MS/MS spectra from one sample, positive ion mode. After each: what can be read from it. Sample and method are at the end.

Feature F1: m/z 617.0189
strong (>30%): 160.0508 186.0664 217.1088 599.0083 [C22H13BrFN8O7+]
medium (5-30%): 84.0448 [C4H6NO+] 134.0715 161.0540 178.0616 205.1087 597.0110 [C22H14BrN8O8+] 600.0113 601.0070 615.0212 617.0193 [C22H15BrFN8O8+ (precursor)]
What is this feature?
Level 4: C22H14BrFN8O8 | [M+H]+. Eluted at 6.2 min.

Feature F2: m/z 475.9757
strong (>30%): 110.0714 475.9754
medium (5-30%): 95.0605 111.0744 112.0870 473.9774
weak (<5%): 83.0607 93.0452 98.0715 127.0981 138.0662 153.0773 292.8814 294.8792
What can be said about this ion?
No confident match or formula. Eluted at 6.5 min.

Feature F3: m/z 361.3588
strong (>30%): 361.3572 [C24H45N2+ (precursor)]
medium (5-30%): 72.0809 [C4H10N+] 81.0699 [C6H9+] 93.0697 [C7H9+] 95.0853 [C7H11+] 107.0857 [C8H11+] 109.1013 [C8H13+] 123.1171 [C9H15+] 135.1170 [C10H15+] 149.1320 [C11H17+]
weak (<5%): 84.0811 [C5H10N+] 121.1011 [C9H13+] 140.1431 [C9H18N+] 157.1699 [C9H21N2+]
Identity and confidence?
Ion C24H45N2+, likely [M+H]+ of C24H44N2; structure open. Eluted at 7.3 min.

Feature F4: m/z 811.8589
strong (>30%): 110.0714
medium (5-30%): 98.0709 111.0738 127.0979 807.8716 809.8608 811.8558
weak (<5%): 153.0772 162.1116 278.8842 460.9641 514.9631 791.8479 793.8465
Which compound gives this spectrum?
Not annotated. Eluted at 7.3 min.

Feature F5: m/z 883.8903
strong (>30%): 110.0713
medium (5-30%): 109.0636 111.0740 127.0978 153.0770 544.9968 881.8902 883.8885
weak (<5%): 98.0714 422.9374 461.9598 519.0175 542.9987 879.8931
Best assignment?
No annotation. Eluted at 7.4 min.

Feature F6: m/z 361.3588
strong (>30%): 361.3576 [C24H45N2+ (precursor)]
medium (5-30%): 72.0809 [C4H10N+] 81.0701 [C6H9+] 93.0697 [C7H9+] 95.0858 [C7H11+] 107.0856 [C8H11+] 109.1014 [C8H13+] 123.1169 [C9H15+] 135.1170 [C10H15+] 149.1321 [C11H17+]
weak (<5%): 84.0813 [C5H10N+] 110.0715 121.1011 [C9H13+] 359.1217
Annotation?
Ion C24H45N2+, likely [M+H]+ of C24H44N2; structure open. Eluted at 7.8 min.

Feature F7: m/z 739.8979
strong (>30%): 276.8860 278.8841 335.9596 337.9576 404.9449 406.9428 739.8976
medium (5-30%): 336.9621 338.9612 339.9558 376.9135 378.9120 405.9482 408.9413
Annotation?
No annotation. Eluted at 7.9 min.

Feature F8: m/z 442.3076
strong (>30%): 358.2497 442.3077 [C26H40N3O3+ (precursor)]
medium (5-30%): 95.0607 [C5H7N2+] 110.0711 [C5H8N3+] 176.1185 [C10H14N3+] 188.1184 [C11H14N3+] 276.1966 [C17H26NO2+] 322.2299 340.2392 359.2526
weak (<5%): 94.0658 [C6H8N+] 126.1035 264.1964 [C16H26NO2+] 314.2133
Annotation?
Ion C26H40N3O3+, likely [M+H]+ of C26H39N3O3; structure open. Eluted at 8.2 min.

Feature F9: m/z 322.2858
strong (>30%): 95.0604 [C5H7N2+] 112.0868 [C5H10N3+] 322.2852 [C19H36N3O+ (precursor)]
weak (<5%): 83.0602 [C4H7N2+] 96.0638 113.0904 304.2739
Which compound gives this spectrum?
Ion C19H36N3O+, likely [M+H]+ of C19H35N3O; structure open. Likely class: Fatty Acyls. Eluted at 8.5 min.
Ranked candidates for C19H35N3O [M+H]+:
  histamine-C14:0, CCCCCCCCCCCCCC(=O)NCCc1ncc[nH]1: 17%
  not listed: 83%

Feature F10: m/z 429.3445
strong (>30%): 429.3434 [C22H45N4O4+ (precursor)]
medium (5-30%): 82.0652 [C5H8N+] 100.0759 [C5H10NO+] 125.0710 [C6H9N2O+] 128.0707 [C6H10NO2+] 142.0977 [C6H12N3O+] 145.0971 [C6H13N2O2+] 171.0767 [C7H11N2O3+]
weak (<5%): 99.0920 [C5H11N2+] 124.0871 [C6H10N3+] 143.0816 [C6H11N2O2+] 187.1193 [C7H15N4O2+] 188.1031 [C7H14N3O3+] 205.1297 [C7H17N4O3+]
What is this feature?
Ion C22H45N4O4+, likely [M+H]+ of C22H44N4O4; structure open. Likely class: Carboxylic acids and derivatives. Eluted at 8.5 min.

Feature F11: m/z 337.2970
strong (>30%): 110.0713 [C5H8N3+] 337.2964 [C19H37N4O+ (precursor)]
medium (5-30%): 98.0711 [C4H8N3+]
weak (<5%): 111.0736 127.0977
Best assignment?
Ion C19H37N4O+, likely [M+H]+ of C19H36N4O; structure open. Eluted at 8.6 min.
Ranked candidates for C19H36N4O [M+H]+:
  CCCCCCCCCCCCCC(=O)NCCc1cnc(N)[nH]1 (in silico): 14%
  not listed: 86%

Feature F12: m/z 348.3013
strong (>30%): 95.0604 [C5H7N2+] 112.0868 [C5H10N3+] 348.3004 [C21H38N3O+ (precursor)]
medium (5-30%): 124.0868 [C6H10N3+]
weak (<5%): 68.0495 83.0604 [C4H7N2+] 96.0610 113.0893 141.1131 330.2895
Identity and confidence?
Ion C21H38N3O+, likely [M+H]+ of C21H37N3O; structure open. Likely class: Fatty Acyls. Eluted at 8.7 min.

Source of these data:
Organism or sample type: Iotrochota (sponge)
Method: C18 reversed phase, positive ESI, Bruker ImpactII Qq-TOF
Setting: Solomon Islands
Extract: dichloromethane-methanol (1:1)
Material: frozen sponge tissue
Title: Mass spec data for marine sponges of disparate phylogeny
Keywords: Marine sponge, Natural products
